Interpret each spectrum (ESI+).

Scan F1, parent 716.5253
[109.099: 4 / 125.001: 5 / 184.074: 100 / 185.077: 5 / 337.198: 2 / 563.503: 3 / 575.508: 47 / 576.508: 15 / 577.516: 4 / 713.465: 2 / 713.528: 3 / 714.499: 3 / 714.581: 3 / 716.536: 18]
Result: Ion formula C39H75NO8P+; adduct and structure open. Class: Glycerophospholipids. (p = 1.00). RT = 10.6 min.
Annotated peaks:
- 125.001 = C2H6O4P+
- 575.508 = C37H67O4+

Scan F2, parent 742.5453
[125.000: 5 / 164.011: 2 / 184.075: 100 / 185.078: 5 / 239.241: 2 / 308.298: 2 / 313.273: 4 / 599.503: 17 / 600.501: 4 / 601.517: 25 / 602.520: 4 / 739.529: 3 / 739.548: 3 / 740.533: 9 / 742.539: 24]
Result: Ion formula probably C41H77NO8P+. RT = 11.0 min.
Annotated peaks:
- 125.000 = C2H6O4P+
- 313.273 = C19H37O3+
- 599.503 = C39H67O4+
- 601.517 = C39H69O4+

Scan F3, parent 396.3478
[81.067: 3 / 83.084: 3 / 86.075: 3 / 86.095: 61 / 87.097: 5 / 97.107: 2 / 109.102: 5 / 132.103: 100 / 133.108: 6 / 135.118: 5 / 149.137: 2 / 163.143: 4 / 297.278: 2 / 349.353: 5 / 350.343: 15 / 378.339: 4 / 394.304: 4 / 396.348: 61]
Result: Tentative: FA 18:1 amide of leucine (C24H45NO3, [M+H]+). Compound class: N-acyl amide. RT = 10.5 min.
Annotated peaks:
- 83.084 = C6H11+
- 86.095 = C5H12N+
- 109.102 = C8H13+
- 132.103 = C6H14NO2+
- 135.118 = C10H15+
- 350.343 = C23H44NO+
- 396.348 = C24H46NO3+ precursor

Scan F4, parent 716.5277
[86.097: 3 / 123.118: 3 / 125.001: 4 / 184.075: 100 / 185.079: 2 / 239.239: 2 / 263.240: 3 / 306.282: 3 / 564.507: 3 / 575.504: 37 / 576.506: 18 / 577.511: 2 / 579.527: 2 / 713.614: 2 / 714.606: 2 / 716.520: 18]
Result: Ion formula C39H75NO8P+; adduct and structure open. Class: Glycerophospholipids. (p = 1.00). RT = 10.7 min.
Annotated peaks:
- 575.504 = C37H67O4+
- 716.520 = C39H75NO8P+ precursor

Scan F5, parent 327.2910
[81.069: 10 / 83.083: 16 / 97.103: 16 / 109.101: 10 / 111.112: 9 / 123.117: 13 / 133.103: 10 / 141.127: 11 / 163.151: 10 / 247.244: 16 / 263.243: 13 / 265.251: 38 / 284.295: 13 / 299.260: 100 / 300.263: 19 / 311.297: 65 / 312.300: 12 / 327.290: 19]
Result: Ion formula C20H39O3+; adduct and structure open. (p = 0.93). RT = 10.5 min.
Annotated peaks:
- 81.069 = C6H9+
- 97.103 = C7H13+
- 109.101 = C8H13+
- 123.117 = C9H15+
- 133.103 = C10H13+
- 141.127 = C9H17O+
- 247.244 = C18H31+
- 265.251 = C18H33O+
- 299.260 = C18H35O3+
- 327.290 = C20H39O3+ precursor

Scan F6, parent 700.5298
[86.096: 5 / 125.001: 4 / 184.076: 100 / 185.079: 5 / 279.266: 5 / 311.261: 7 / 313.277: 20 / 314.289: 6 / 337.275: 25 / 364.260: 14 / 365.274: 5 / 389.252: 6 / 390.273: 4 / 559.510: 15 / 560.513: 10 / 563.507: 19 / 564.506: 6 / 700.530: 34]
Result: Ion formula probably C39H75NO7P+. Class: Glycerophospholipids. (p = 0.67). RT = 11.1 min.
Annotated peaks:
- 86.096 = C5H12N+
- 125.001 = C2H6O4P+
- 184.076 = C12H10NO+
- 279.266 = C19H35O+
- 311.261 = C19H35O3+
- 337.275 = C21H37O3+
- 364.260 = C18H39NO4P+
- 559.510 = C37H67O3+
- 560.513 = C33H71NO3P+
- 563.507 = C36H67O4+
- 700.530 = C39H75NO7P+ precursor

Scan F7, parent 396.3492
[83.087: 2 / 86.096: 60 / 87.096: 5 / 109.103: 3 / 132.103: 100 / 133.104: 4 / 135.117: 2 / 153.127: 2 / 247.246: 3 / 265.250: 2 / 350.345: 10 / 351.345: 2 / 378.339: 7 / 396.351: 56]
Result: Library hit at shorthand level: FA 18:1 amide of leucine | C24H45NO3 | [M+H]+. (N-acyl amide). RT = 10.5 min.
Annotated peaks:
- 83.087 = C6H11+
- 86.096 = C5H12N+
- 109.103 = C8H13+
- 132.103 = C6H14NO2+
- 135.117 = C10H15+
- 350.345 = C23H44NO+
- 396.351 = C24H46NO3+ precursor

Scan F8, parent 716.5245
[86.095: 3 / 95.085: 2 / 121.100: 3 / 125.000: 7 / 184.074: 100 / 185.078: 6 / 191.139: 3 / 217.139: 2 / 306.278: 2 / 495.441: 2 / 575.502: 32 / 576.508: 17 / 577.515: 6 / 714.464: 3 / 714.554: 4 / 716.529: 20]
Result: Ion formula C39H75NO8P+; adduct and structure open. Class: Glycerophospholipids. (p = 1.00). RT = 10.8 min.
Annotated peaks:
- 125.000 = C2H6O4P+
- 575.502 = C37H67O4+
- 576.508 = C33H71NO4P+
- 716.529 = C39H75NO8P+ precursor

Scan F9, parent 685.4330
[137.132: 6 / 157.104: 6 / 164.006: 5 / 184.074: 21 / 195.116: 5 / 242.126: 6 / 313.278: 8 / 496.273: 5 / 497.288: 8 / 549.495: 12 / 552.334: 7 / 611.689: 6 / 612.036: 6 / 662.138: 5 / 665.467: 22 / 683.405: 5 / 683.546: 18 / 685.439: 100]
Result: No annotation. RT = 10.8 min

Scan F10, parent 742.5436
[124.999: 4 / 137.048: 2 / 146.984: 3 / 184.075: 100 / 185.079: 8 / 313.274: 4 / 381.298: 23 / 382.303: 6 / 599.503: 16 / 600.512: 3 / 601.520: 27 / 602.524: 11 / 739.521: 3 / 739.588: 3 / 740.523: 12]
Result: Ion formula C41H77NO8P+; adduct and structure open. Class: Glycerophospholipids. (p = 0.98). RT = 10.6 min.
Annotated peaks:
- 124.999 = C2H6O4P+
- 313.274 = C19H37O3+
- 381.298 = C23H41O4+
- 599.503 = C39H67O4+
- 601.520 = C39H69O4+

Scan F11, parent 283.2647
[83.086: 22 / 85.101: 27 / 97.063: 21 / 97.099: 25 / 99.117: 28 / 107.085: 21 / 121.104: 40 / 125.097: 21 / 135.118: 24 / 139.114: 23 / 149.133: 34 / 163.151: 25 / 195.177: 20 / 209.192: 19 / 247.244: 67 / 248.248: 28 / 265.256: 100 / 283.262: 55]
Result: Ion formula C18H35O2+; adduct and structure open. Class: Fatty Acyls. (p = 1.00). RT = 10.5 min.
Annotated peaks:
- 83.086 = C6H11+
- 85.101 = C6H13+
- 99.117 = C7H15+
- 107.085 = C8H11+
- 125.097 = C8H13O+
- 135.118 = C10H15+
- 149.133 = C11H17+
- 209.192 = C14H25O+
- 247.244 = C18H31+
- 265.256 = C18H33O+
- 283.262 = C18H35O2+ precursor

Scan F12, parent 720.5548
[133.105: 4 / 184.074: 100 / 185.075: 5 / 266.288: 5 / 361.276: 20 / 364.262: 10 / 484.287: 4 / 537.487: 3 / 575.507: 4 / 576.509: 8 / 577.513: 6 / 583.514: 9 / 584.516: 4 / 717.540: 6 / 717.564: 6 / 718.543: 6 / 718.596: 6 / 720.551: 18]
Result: Fragments are those of a phosphatidylcholine. Mass fits PC 31:0, C39H78NO8P, as [M+H]+. RT = 10.9 min.
Annotated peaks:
- 361.276 = C23H37O3+
- 576.509 = C33H71NO4P+
- 720.551 = C39H79NO8P+ precursor

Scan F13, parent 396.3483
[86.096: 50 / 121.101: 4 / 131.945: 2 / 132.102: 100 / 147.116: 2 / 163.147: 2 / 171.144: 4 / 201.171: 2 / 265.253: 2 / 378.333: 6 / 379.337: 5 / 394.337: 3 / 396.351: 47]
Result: C24H45NO3, [M+H]+: FA 18:1 amide of leucine or an isomer (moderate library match). Class: N-acyl amide. RT = 10.5 min.
Annotated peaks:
- 86.096 = C5H12N+
- 121.101 = C9H13+
- 132.102 = C6H14NO2+
- 163.147 = C12H19+
- 265.253 = C18H33O+
- 396.351 = C24H46NO3+ precursor

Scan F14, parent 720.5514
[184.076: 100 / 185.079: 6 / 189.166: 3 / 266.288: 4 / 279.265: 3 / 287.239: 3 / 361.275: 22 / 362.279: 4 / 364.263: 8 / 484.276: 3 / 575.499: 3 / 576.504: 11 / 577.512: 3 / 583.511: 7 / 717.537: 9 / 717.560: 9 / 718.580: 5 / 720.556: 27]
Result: phosphatidylcholine; PC 31:0; C39H78NO8P; [M+H]+. RT = 11.1 min.
Annotated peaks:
- 361.275 = C23H37O3+
- 720.556 = C39H79NO8P+ precursor

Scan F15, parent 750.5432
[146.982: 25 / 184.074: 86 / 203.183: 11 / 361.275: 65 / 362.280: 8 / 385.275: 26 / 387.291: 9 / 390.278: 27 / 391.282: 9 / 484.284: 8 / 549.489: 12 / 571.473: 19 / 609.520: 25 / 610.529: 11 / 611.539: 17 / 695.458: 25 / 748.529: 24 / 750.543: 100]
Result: Ion formula C43H77NO7P+; adduct and structure open. Class: Glycerophospholipids. (p = 1.00). RT = 10.5 min.
Annotated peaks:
- 184.074 = C5H15NO4P+
- 361.275 = C23H37O3+
- 387.291 = C25H39O3+
- 484.284 = C25H43NO6P+
- 549.489 = C35H65O4+
- 571.473 = C37H63O4+
- 610.529 = C37H73NO3P+
- 750.543 = C43H77NO7P+ precursor

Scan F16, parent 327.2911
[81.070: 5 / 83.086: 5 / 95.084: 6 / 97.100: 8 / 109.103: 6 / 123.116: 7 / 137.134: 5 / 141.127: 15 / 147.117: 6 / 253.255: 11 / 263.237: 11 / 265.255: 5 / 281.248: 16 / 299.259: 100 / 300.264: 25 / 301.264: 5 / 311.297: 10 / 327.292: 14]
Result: Ion C20H39O3+, likely [M+H]+ of C20H38O3; structure open. (p = 0.95). RT = 10.6 min.
Annotated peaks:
- 81.070 = C6H9+
- 83.086 = C6H11+
- 95.084 = C7H11+
- 97.100 = C7H13+
- 109.103 = C8H13+
- 123.116 = C9H15+
- 137.134 = C10H17+
- 141.127 = C9H17O+
- 147.117 = C11H15+
- 253.255 = C17H33O+
- 263.237 = C18H31O+
- 265.255 = C18H33O+
- 281.248 = C18H33O2+
- 299.259 = C18H35O3+
- 327.292 = C20H39O3+ precursor
Candidates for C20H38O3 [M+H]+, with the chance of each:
- ethyl 10-oxooctadecanoate, CCCCCCCCC(=O)CCCCCCCCC(=O)OCC: 25%
- none of these: 75%

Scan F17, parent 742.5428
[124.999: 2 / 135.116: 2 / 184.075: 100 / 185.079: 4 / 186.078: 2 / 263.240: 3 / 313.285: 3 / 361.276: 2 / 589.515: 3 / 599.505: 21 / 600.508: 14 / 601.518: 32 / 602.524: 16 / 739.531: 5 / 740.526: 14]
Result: Ion formula C41H77NO8P+; adduct and structure open. Class: Glycerophospholipids. (p = 0.99). RT = 11.0 min.
Annotated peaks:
- 599.505 = C39H67O4+
- 600.508 = C35H71NO4P+
- 601.518 = C39H69O4+

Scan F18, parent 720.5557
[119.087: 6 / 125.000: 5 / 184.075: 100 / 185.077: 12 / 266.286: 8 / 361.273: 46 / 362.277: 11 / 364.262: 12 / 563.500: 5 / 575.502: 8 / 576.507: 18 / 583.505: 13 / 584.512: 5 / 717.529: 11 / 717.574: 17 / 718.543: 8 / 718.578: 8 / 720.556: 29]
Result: Level 3: PC 31:0 | C39H78NO8P | [M+H]+. RT = 10.9 min.
Annotated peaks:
- 119.087 = C9H11+
- 125.000 = C2H6O4P+
- 266.286 = C18H36N+
- 361.273 = C23H37O3+
- 576.507 = C33H71NO4P+
- 584.512 = C35H71NO3P+
- 720.556 = C39H79NO8P+ precursor

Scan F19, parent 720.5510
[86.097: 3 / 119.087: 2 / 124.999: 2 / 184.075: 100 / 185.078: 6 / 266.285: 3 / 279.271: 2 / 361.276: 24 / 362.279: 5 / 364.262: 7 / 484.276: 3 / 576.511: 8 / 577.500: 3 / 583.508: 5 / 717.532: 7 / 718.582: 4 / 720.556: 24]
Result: phosphatidylcholine; PC 31:0; C39H78NO8P; [M+H]+. RT = 11.1 min.
Annotated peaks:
- 361.276 = C23H37O3+
- 576.511 = C33H71NO4P+
- 720.556 = C39H79NO8P+ precursor

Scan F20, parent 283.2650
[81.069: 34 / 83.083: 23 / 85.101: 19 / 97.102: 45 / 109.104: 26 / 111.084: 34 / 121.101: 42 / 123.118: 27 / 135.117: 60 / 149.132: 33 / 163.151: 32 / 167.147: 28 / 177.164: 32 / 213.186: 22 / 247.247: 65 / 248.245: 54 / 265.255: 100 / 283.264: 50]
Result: Ion formula C18H35O2+; adduct and structure open. (p = 0.97). RT = 10.4 min.
Annotated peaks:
- 81.069 = C6H9+
- 85.101 = C6H13+
- 97.102 = C7H13+
- 121.101 = C9H13+
- 123.118 = C9H15+
- 135.117 = C10H15+
- 149.132 = C11H17+
- 213.186 = C13H25O2+
- 265.255 = C18H33O+
- 283.264 = C18H35O2+ precursor

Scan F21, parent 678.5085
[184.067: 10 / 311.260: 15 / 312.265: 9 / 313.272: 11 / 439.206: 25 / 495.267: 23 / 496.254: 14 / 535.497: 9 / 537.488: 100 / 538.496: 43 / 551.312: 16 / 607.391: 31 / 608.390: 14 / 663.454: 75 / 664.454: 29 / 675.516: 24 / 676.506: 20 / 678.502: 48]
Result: [M+H]+ of PE 31:0, C36H72NO8P (rule-based lipid annotation). RT = 10.9 min.
Annotated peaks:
- 311.260 = C19H35O3+
- 313.272 = C19H37O3+
- 537.488 = C34H65O4+
- 678.502 = C36H73NO8P+ precursor

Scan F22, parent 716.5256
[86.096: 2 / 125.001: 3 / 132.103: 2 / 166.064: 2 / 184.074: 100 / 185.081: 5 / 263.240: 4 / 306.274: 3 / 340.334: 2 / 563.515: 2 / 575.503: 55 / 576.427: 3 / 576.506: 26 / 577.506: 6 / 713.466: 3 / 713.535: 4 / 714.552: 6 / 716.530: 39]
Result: Ion formula C39H75NO8P+; adduct and structure open. Class: Glycerophospholipids. (p = 1.00). RT = 10.6 min.
Annotated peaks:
- 185.081 = C9H13O4+
- 575.503 = C37H67O4+
- 716.530 = C39H75NO8P+ precursor

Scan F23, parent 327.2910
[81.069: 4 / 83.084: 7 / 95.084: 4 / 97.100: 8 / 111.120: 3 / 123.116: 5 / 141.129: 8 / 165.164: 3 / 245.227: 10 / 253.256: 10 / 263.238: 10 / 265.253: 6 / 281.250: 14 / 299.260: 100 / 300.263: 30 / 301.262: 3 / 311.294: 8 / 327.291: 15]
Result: Ion C20H39O3+, likely [M+H]+ of C20H38O3; structure open. (p = 0.96). RT = 10.6 min.
Annotated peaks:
- 81.069 = C6H9+
- 97.100 = C7H13+
- 123.116 = C9H15+
- 141.129 = C9H17O+
- 245.227 = C18H29+
- 253.256 = C17H33O+
- 263.238 = C18H31O+
- 265.253 = C18H33O+
- 281.250 = C18H33O2+
- 299.260 = C18H35O3+
- 327.291 = C20H39O3+ precursor
Candidates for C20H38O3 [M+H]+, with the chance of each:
- ethyl 10-oxooctadecanoate, CCCCCCCCC(=O)CCCCCCCCC(=O)OCC: 25%
- none of these: 75%

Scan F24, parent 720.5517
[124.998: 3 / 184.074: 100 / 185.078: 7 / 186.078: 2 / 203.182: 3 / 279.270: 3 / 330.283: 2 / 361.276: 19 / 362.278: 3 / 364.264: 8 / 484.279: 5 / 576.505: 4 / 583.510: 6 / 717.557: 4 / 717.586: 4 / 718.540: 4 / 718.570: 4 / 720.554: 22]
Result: phosphatidylcholine; PC 31:0; C39H78NO8P; [M+H]+. RT = 11.1 min.
Annotated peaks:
- 361.276 = C23H37O3+
- 720.554 = C39H79NO8P+ precursor

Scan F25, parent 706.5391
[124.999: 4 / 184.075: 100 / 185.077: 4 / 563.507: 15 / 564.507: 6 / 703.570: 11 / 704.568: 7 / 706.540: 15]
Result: Lipid: PC 30:0 (C38H76NO8P, [M+H]+). RT = 11.1 min.
Annotated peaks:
- 563.507 = C36H67O4+
- 564.507 = C32H71NO4P+
- 706.540 = C38H77NO8P+ precursor

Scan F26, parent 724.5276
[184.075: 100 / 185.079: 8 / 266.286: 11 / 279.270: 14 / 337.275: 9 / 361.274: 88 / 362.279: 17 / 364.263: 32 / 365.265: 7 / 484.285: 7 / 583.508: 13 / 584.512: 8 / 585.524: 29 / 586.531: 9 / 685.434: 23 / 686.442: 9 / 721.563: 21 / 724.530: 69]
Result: Ion formula C41H75NO7P+; adduct and structure open. Class: Glycerophospholipids. (p = 0.99). RT = 11.0 min.
Annotated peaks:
- 266.286 = C18H36N+
- 279.270 = C19H35O+
- 337.275 = C21H37O3+
- 361.274 = C23H37O3+
- 484.285 = C25H43NO6P+
- 583.508 = C39H67O3+
- 585.524 = C39H69O3+
- 724.530 = C41H75NO7P+ precursor

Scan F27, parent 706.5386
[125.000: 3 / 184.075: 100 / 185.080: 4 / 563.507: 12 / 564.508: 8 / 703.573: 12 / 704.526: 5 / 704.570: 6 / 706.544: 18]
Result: [M+H]+ of PC 30:0, C38H76NO8P (rule-based lipid annotation). RT = 11.1 min.
Annotated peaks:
- 563.507 = C36H67O4+
- 564.508 = C32H71NO4P+
- 706.544 = C38H77NO8P+ precursor

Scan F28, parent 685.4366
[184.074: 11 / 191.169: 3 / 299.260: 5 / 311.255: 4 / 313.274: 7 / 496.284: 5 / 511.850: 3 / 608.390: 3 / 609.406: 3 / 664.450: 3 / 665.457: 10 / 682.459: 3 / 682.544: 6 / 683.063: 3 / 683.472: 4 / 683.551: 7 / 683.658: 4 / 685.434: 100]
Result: No annotation. RT = 10.8 min

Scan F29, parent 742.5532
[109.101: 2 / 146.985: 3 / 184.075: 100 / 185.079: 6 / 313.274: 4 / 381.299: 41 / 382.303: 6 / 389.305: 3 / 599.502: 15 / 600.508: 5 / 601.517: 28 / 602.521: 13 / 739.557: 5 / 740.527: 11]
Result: No confident match or formula. RT = 10.6 min

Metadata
Organism: Mus musculus
Instrument: maXis
Preparation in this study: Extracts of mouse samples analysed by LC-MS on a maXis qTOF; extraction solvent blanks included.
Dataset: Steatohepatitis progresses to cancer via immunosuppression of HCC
